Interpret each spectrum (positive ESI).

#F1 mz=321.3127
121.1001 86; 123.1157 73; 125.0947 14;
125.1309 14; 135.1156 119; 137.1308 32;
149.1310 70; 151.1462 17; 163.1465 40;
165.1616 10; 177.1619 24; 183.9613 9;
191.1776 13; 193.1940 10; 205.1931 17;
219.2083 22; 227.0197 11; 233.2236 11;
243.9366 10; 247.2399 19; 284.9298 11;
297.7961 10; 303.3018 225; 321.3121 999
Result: Composition C22H41O+; not identified further. Observed at 728 s.
Assigned peaks: 321.3121 = C22H41O+ precursor; 303.3018 = C22H39+ (H2O lost); 247.2399 = C18H31+ (C4H10O lost); 233.2236 = C17H29+ (C5H12O lost); 219.2083 = C16H27+ (C6H14O lost); 205.1931 = C15H25+ (C7H16O lost); 193.1940 = C14H25+ (C8H16O lost); 191.1776 = C14H23+ (C8H18O lost); 177.1619 = C13H21+ (C9H20O lost); 165.1616 = C12H21+ (C10H20O lost); 163.1465 = C12H19+ (C10H22O lost); 151.1462 = C11H19+ (C11H22O lost); 149.1310 = C11H17+ (C11H24O lost); 137.1308 = C10H17+ (C12H24O lost); 135.1156 = C10H15+ (C12H26O lost); 125.1309 = C9H17+ (C13H24O lost); 125.0947 = C8H13O+ (C14H28 lost); 123.1157 = C9H15+ (C13H26O lost); 121.1001 = C9H13+

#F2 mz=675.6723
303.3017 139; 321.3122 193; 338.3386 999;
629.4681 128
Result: Composition C44H87N2O2+; not identified further. Observed at 729 s.
Assigned peaks: 338.3386 = C22H44NO+; 321.3122 = C22H41O+; 303.3017 = C22H39+

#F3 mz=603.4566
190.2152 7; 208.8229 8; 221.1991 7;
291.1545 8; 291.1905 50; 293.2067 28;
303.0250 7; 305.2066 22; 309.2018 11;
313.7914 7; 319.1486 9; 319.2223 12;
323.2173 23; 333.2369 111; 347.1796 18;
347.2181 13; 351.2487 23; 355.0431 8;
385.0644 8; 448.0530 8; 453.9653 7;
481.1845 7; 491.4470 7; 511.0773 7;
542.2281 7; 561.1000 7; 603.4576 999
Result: No confident match or formula. Observed at 730 s.

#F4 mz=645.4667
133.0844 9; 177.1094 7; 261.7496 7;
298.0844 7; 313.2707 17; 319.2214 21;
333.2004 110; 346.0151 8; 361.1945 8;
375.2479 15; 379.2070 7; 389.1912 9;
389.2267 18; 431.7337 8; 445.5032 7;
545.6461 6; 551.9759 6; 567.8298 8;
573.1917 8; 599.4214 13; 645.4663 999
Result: Unknown. Observed at 734 s.

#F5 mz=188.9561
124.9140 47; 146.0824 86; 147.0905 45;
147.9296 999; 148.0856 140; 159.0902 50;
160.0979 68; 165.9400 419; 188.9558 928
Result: Unassigned. Observed at 735 s.

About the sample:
Acquired on: Orbitrap Fusion
Preparation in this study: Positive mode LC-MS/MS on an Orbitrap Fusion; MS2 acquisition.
Sample: method: positive mode, MS2, Orbitrap Fusion
Dataset: DOM Interlab-LCMS 2021 - lab20
